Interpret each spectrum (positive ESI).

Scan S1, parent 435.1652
strong (>30%): 435.1712 [precursor] 229.0020 [C5H11O6P2+]
medium (5-30%): 183.0403 165.0294 147.0212 [C5H8O3P+] 117.0106 135.0196 [C4H8O3P+]
weak (<5%): 379.1025 379.1176 337.2709 319.1950 215.0825 [C10H16O3P+] 159.0229 151.1100
Annotation?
Ion C19H33O7P2+, likely [M+H]+ of C19H32O7P2; structure open. Class: Benzene and substituted derivatives. (p = 0.93). Retention 117 s.
Possible structures for C19H32O7P2 [M+H]+ (probability): CC(C)(C)c1ccc(OP2OCC(CO)(COP(O)O)CO2)c(C(C)(C)C)c1 (in silico), p=0.20 | none of these, p=0.80

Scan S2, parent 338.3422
strong (>30%): 338.3410 [precursor] 321.3152 [C22H41O+ (loss of NH3)] 303.3046 [C22H39+ (loss of H2O + NH3)]
medium (5-30%): 69.0719 83.0868 [C6H11+] 135.1170 [C10H15+] 97.1015 [C7H13+] 149.1321 [C11H17+] 121.1012 [C9H13+] 55.0572 57.0727 95.0866 [C7H11+] 81.0711 [C6H9+] 163.1479 [C12H19+]
weak (<5%): 71.0872 109.1012 [C8H13+] 114.0916 [C6H12NO+] 111.1169 [C8H15+]
What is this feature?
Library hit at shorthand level: FA 22:1 amide | C22H43NO | [M+H]+. Double-bond position and branching are not determined. Compound class: fatty acid amide. Retention 272 s.

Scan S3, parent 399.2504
strong (>30%): 399.2500 [precursor] 299.1616 [C12H28O6P+ (piece *OP(=O)(OCCOCCCC)OCCOCCCC)] 199.0727 [C6H16O5P+]
medium (5-30%): 101.0970 [C6H13O+ (piece *CCOCCCC)] 57.0726 143.0103 [C2H8O5P+]
weak (<5%): 243.0980 [C8H20O6P+] 98.9846 [H4O4P+] 83.0864 [C6H11+] 55.0569 225.0876 [C8H18O5P+] 124.9999 [C2H6O4P+] 119.0847
Identity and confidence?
Putatively Tri(butoxyethyl)phosphate (C18H39O7P, [M+H]+): CCCCOCCOP(=O)(OCCOCCCC)OCCOCCCC Isomers are not excluded. Compound class: Organic acids and derivatives > Organic phosphoric acids and derivatives. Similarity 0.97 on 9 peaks. Retention 68 s.

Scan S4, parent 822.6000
strong (>30%): 822.5980 [precursor]
medium (5-30%): 184.0725 [C5H15NO4P+] 735.5701 [C44H80O6P+ (loss of C3H5NO2)]
weak (<5%): 577.5153 734.5664 521.3477 819.9644 787.5974 633.5059 531.3653 495.3972 [C30H56O3P+] 769.5827 805.6161 369.3487
Annotation?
The ion is C47H85NO8P+. Class: Glycerophospholipids. (p = 0.91). Retention 399 s.

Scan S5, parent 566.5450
strong (>30%): 548.5421 [C36H70NO2+ (loss of H2O)] 264.2678 [C18H34N+]
medium (5-30%): 566.5528 [precursor] 530.5307 [C36H68NO+ (loss of 2 H2O)]
weak (<5%): 252.2685 [C17H34N+] 278.2844 282.2803 [C18H36NO+] 549.4901 549.4551 531.4614 549.5596 531.5125 381.3495 369.3455 165.0966 264.2943 518.5359
What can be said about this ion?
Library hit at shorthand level: Cer 18:1;O2/18:0 | C36H71NO3 | [M+H]+. Class: ceramide. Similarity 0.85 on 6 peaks. Retention 451 s.

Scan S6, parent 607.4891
strong (>30%): 589.4819 [C37H65O5+ (loss of H2O)]
medium (5-30%): 607.4822 313.2729 [C19H37O3+] 277.2112 370.3495 351.2542 [C21H35O4+] 179.1427 [C12H19O+] 383.3340
weak (<5%): 369.3517 239.0842 161.1301 369.3675 385.3509 590.4531 135.1186 502.3089 369.3275
Best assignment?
Ion C37H67O6+, likely [M+H]+ of C37H66O6; structure open. Class: Glycerolipids. (p = 0.98). Retention 357 s.

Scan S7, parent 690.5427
strong (>30%): 690.5386 [precursor]
medium (5-30%): 184.0726 [C5H15NO4P+] 369.3535 [C27H45+]
weak (<5%): 370.3488 [C26H44N+] 161.1334 [C12H17+] 575.5058 147.1151 373.0996 243.2057 86.0975 411.3647 672.5333 371.1021 655.4727 655.4978 655.5231 355.0696 613.4377
Annotation?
ether phosphatidylcholine; PC O-30:1; C38H76NO7P; [M+H]+. Only the total of carbons and double bonds is known. Retention 367 s.

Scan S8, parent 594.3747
strong (>30%): 594.3727 [precursor]
medium (5-30%): 184.0730 [C5H15NO4P+]
weak (<5%): 535.2798 534.2872 104.1073 [C5H14NO+] 478.2570 [C22H41NO8P+] 475.2133 124.9999 522.3585 577.3599 592.4789 431.1777 86.0969
Which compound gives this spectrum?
The ion is C29H57NO9P+. Class: Glycerophospholipids. (p = 0.99). Retention 105 s.

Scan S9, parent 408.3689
strong (>30%): 195.1228 [C8H19O5+] 391.3395 [C22H47O5+ (loss of NH3)] 408.3670 [precursor]
medium (5-30%): 149.0233 133.0859 89.0605 391.2838 177.1114 167.0327
weak (<5%): 151.0959 279.1587 107.0718 251.0460 71.0875 261.1487
What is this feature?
Ion C22H50NO5+, likely [M+NH4]+ of C22H46O5; structure open. Class: Organooxygen compounds. (p = 0.96). Retention 155 s.
Possible structures for C22H46O5 [M+NH4]+ (probability): 2-[2-[2-(2-tetradecoxyethoxy)ethoxy]ethoxy]ethanol, CCCCCCCCCCCCCCOCCOCCOCCOCCO, p=0.50 | none of these, p=0.50

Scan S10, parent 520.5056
strong (>30%): 520.5070 [precursor] 264.2691 [C18H34N+]
medium (5-30%): 282.2772 [C18H36NO+] 252.2645
weak (<5%): 502.5024 [C34H64NO+ (loss of H2O)] 256.2559 369.3508 287.2733 184.0771 264.2987
Annotation?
The ion is C34H66NO2+. Class: Sphingolipids. (p = 1.00). Retention 412 s.

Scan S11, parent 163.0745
strong (>30%): 105.0344 [C7H5O+ (loss of C3H6O)] 163.0758 [precursor] 77.0397 [C6H5+ (loss of C4H6O2)]
medium (5-30%): 51.0270
weak (<5%): 95.0496 [C6H7O+ (loss of C4H4O)] 102.9664 79.0555 53.0492 53.0421 91.0542 145.0632 55.0537 75.9470 50.0181
Annotation?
The ion is C10H11O2+. (p = 1.00). Retention 61 s.

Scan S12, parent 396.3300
strong (>30%): 379.3066 [C20H43O6+ (loss of NH3)] 396.3307 [precursor] 149.0229
medium (5-30%): 239.1496 [C10H23O6+] 379.2136 133.0849 [C6H13O3+] 89.0616 101.0607 [C5H9O2+] 261.1507 249.0737
weak (<5%): 71.0881 177.1115 113.1317 185.1848 380.0845 229.2198 57.0744 379.2636
Identity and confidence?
Ion C20H46NO6+, likely [M+NH4]+ of C20H42O6; structure open. Class: Organooxygen compounds. (p = 0.99). Retention 71 s.
Possible structures for C20H42O6 [M+NH4]+ (probability): 2-[2-[2-[2-(2-decoxyethoxy)ethoxy]ethoxy]ethoxy]ethanol, CCCCCCCCCCOCCOCCOCCOCCOCCO, p=0.38 | CCCCCCC(C)CCOCCOCCOCCOCCOCCO, p=0.10 | none of these, p=0.52

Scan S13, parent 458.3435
strong (>30%): 458.3476 [precursor] 441.3197 [C25H45O6+ (loss of NH3)] 315.1795 [C16H27O6+]
medium (5-30%): 133.0863 121.0639 [C8H9O+] 165.0919 [C10H13O2+] 291.2331 209.1132
weak (<5%): 247.2057 [C17H27O+] 89.0608 441.2263 335.2610 57.0713 147.0772 135.0836 423.3245 400.3661 193.1322
Annotation?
Ion C25H48NO6+, likely [M+NH4]+ of C25H44O6; structure open. Class: Benzene and substituted derivatives. (p = 0.99). Retention 92 s.
Possible structures for C25H44O6 [M+NH4]+ (probability): CCCCCCC(C)(C)c1ccc(OCCOCCOCCOCCOCCO)cc1, p=0.50 | CCCCCCCCCc1ccc(OCCOCCOCCOCCOCCO)cc1, p=0.06 | CCC(C)CCC(CC)c1ccc(OCCOCCOCCOCCOCCO)cc1, p=0.04 | CCCCCC(C)(CC)c1ccc(OCCOCCOCCOCCOCCO)cc1, p=0.04 | none of these, p=0.36

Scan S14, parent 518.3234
strong (>30%): 518.3214 [precursor]
medium (5-30%): 184.0745 104.1075 [C5H14NO+]
weak (<5%): 86.1003 500.3115 [C26H47NO6P+ (loss of H2O)] 102.1288 [C6H16N+] 124.9993 [C2H6O4P+] 60.0830 88.1096 104.1301
Identity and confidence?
Level 3: LPC 18:3 | C26H48NO7P | [M+H]+. The chain is known only by its carbons and double bonds. Retention 34 s.

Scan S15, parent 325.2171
strong (>30%): 325.2165 [precursor]
medium (5-30%): 307.2035 [C22H27O+ (loss of H2O)] 160.9013 169.1041 265.1951 [C20H25+ (loss of C2H4O2)] 155.0855 [C12H11+] 209.1256 211.1479 [C16H19+] 131.0863 [C10H11+] 129.0695 [C10H9+] 141.0719 98.9199
weak (<5%): 197.1314 [C15H17+] 91.0556 [C7H7+] 159.1165 [C12H15+] 181.1044 263.1801 [C20H23+ (loss of C2H6O2)] 157.1001 [C12H13+]
Identity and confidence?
The ion is C22H29O2+. (p = 0.99). Retention 28 s.

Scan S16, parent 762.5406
strong (>30%): 184.0736 [C5H15NO4P+]
medium (5-30%): 760.1494 125.0004 [C2H6O4P+] 510.3534 [C25H53NO7P+]
weak (<5%): 184.9624 492.3449 86.0982 579.5338
Annotation?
Lipid: PC O-36:7 (C44H76NO7P, [M+H]+). Sum composition; the individual chains are not resolved. Retention 431 s.

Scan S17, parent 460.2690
strong (>30%): 460.2664 [precursor] 425.2316 [C26H33O5+ (loss of H2O + NH3)] 119.0856 [C9H11+] 309.1687 [C17H25O5+] 415.2128 [C24H31O6+ (loss of C2H7N)] 135.0815 [C9H11O+]
medium (5-30%): 249.1111 [C14H17O4+] 443.2426 [C26H35O6+ (loss of NH3)] 363.3097 383.1837 [C23H27O5+ (loss of C3H11NO)] 133.0661 [C9H9O+] 147.1159 [C11H15+] 177.1281 [C12H17O+] 159.1193 281.1410 291.1186 157.1005 [C12H13+] 203.1023
Identity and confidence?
Ion C26H38NO6+, likely [M+NH4]+ of C26H34O6; structure open. (p = 0.93). Retention 59 s.

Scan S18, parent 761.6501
strong (>30%): 184.0735 [C5H15NO4P+] 185.0763
medium (5-30%): 759.1432 125.0004 [C2H6O4P+]
weak (<5%): 184.9623 497.3417 86.0984 578.5170 496.3395 505.3479 184.8505
Which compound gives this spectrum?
Lipid: SM 38:0;O2 (C43H89N2O6P, [M+H]+). Sum composition; the individual chains are not resolved. Retention 404 s.

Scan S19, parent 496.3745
strong (>30%): 496.3743 [precursor]
medium (5-30%): 453.3338 [C23H50O6P+ (loss of C2H5N)] 478.3648 [C25H53NO5P+ (loss of H2O)]
weak (<5%): 184.0748 283.1739 355.3556 [C23H47O2+] 461.3610 435.3210 [C23H48O5P+ (loss of C2H7NO)] 479.3831 62.0627 173.0203 [C3H10O6P+] 324.3507 479.4053 104.1077 [C5H14NO+] 71.0870 177.1108 155.0134 419.3730
Annotation?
The ion is C25H55NO6P+. Class: Glycerophospholipids. (p = 0.93). Retention 232 s.

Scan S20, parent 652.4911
strong (>30%): 369.3511 [C27H45+] 652.4944 [precursor] 617.5123
medium (5-30%): 635.5232 249.1093
weak (<5%): 339.2876 [C21H39O3+] 161.1320 [C12H17+] 599.5109 635.4594 353.2668 243.2100 135.1167 313.2879 267.1209 233.2241 215.1796 175.1486 147.1189
What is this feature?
Ion C41H66NO5+, likely [M+NH4]+ of C41H62O5; structure open. Class: Steroids and steroid derivatives. (p = 0.95). Retention 387 s.

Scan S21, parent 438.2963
strong (>30%): 438.2990 [precursor] 266.2845 [C18H36N+]
medium (5-30%): 239.1498 420.2885 [C21H43NO5P+ (loss of H2O)] 284.2929 [C18H38NO+] 421.3540
weak (<5%): 364.2564 133.0863 319.1950 395.2580 [C19H40O6P+ (loss of C2H5N)] 320.1982 [C15H31NO4P+] 89.0621 403.2570 337.2141 403.3031 378.2399 177.1105 69.0715
Annotation?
Tentative composition C21H45NO6P+. (p = 0.53). Retention 119 s.

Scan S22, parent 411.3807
strong (>30%): 411.3831 [precursor] 109.1019 [C8H13+]
medium (5-30%): 393.3740 [C26H49O2+ (loss of H2O)] 149.0240 127.1118 [C8H15O+] 150.0274 267.2695 [C18H35O+] 67.0564 394.2256
weak (<5%): 151.0282 81.0711 [C6H9+] 394.2791 394.2960 74.0985 152.0353 338.3400 280.1581 71.0867
Best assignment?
The ion is C26H51O3+. Class: Fatty Acyls. (p = 1.00). Retention 278 s.

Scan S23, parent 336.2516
strong (>30%): 301.2160 [C20H29O2+ (loss of H2O + NH3)] 318.2121 300.2042
medium (5-30%): 319.2256 [C20H31O3+ (loss of NH3)] 131.0845 [C10H11+] 155.0862 [C12H11+] 105.0706 [C8H9+] 180.0983 129.0712 [C10H9+] 189.1620 165.0885 205.1211 [C13H17O2+] 143.0881 203.1914 265.1947 [C20H25+ (loss of H9NO3)] 181.0961 199.1158 283.2028
What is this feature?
The ion is C20H34NO3+. (p = 0.98). Retention 30 s.

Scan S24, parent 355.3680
strong (>30%): 338.3406 [C22H44NO+ (loss of NH3)] 321.3150
medium (5-30%): 303.3042 135.1165 [C10H15+] 83.0868 [C6H11+] 69.0719 97.1017 [C7H13+] 149.1320 [C11H17+] 121.1011 [C9H13+] 57.0727 95.0866 [C7H11+]
weak (<5%): 163.1480 [C12H19+] 111.1172 [C8H15+] 81.0714 337.2647 55.0570 109.1013 [C8H13+] 114.0918
Identity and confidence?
Tentative composition C22H47N2O+. (p = 0.81). Retention 273 s.

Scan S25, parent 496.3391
strong (>30%): 496.3393 [precursor]
medium (5-30%): 184.0734 [C5H15NO4P+] 283.1744 478.3270 [C24H49NO6P+ (loss of H2O)]
weak (<5%): 104.1088 133.0865 479.3906 479.4141 479.3564 447.1165 313.2733 [C19H37O3+] 455.2656 461.3534 89.0614 431.0742 177.1123 124.9996 [C2H6O4P+] 414.2678
Annotation?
The ion is C24H51NO7P+. Class: Glycerophospholipids. (p = 1.00). Retention 197 s.

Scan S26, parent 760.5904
strong (>30%): 742.5690 [C42H81NO7P+ (loss of H2O)] 760.5830 [precursor] 184.0728 [C5H15NO4P+]
weak (<5%): 369.3530 743.5499 370.3578 740.1979 185.0733
Which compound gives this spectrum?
Ion C42H83NO8P+, likely [M+H]+ of C42H82NO8P; structure open. Class: Glycerophospholipids. (p = 0.93). Retention 286 s.

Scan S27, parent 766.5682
strong (>30%): 766.5676 [precursor]
medium (5-30%): 369.3509 [C27H45+] 184.0736 [C5H15NO4P+]
weak (<5%): 731.5364 [C44H76O6P+ (loss of H2O + NH3)] 383.3295 [C27H43O+] 749.5400 713.5287 [C44H74O5P+ (loss of 2 H2O + NH3)] 707.4658 748.5508 367.3360 [C27H43+] 363.1786 381.1900 583.4713 345.1711 730.5272 731.5866 573.4833 397.3432
What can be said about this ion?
Level 3: PC O-36:5 | C44H80NO7P | [M+H]+. Only the total of carbons and double bonds is known. Retention 368 s.

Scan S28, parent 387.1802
strong (>30%): 105.0708 [C8H9+] 387.1800 [precursor]
medium (5-30%): 121.0657 [C8H9O+]
weak (<5%): 281.1034 119.0506 160.9027 267.1226 369.1712 79.0562 77.0402 103.0552 93.0707 129.0536 305.0491 147.0654 352.1967 69.0354 334.1960
Best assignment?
Ion C22H27O6+, likely [M+H]+ of C22H26O6; structure open. (p = 0.90). Retention 30 s.
Possible structures for C22H26O6 [M+H]+ (probability): Cc1ccc(C2OC3COC(c4ccc(C)cc4)OC3C(C(O)CO)O2)cc1, p=0.51 | Cc1ccc(C2OCC(C3OC(c4ccc(C)cc4)OC3C(O)CO)O2)cc1, p=0.05 | Cc1ccc(C2OCC(C(O)C(O)C3COC(c4ccc(C)cc4)O3)O2)cc1, p=0.04 | none of these, p=0.40

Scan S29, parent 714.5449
strong (>30%): 714.5420 [precursor] 703.5692
medium (5-30%): 184.0718 666.4810 [C38H69NO6P+ (loss of C2H8O)] 369.3498 [C27H45+] 542.4871 367.3342 [C27H43+]
weak (<5%): 685.0203 602.3143 520.5059 [C34H66NO2+] 704.5804 705.5617 255.1371 502.4948 [C34H64NO+] 219.1740 [C15H23O+] 573.4792 679.5599 384.3293 [C26H42NO+]
What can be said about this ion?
Lipid: PC O-32:3 (C40H76NO7P, [M+H]+). Only the total of carbons and double bonds is known. Retention 355 s.

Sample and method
Organism: Rattus norvegicus
Sample: feeding state: Fed; time: 52 weeks of diet; genotype: high capacity runner; material: plasma; treatment: caloric restriction 40%; method: reversed phase LC-QTOF
Data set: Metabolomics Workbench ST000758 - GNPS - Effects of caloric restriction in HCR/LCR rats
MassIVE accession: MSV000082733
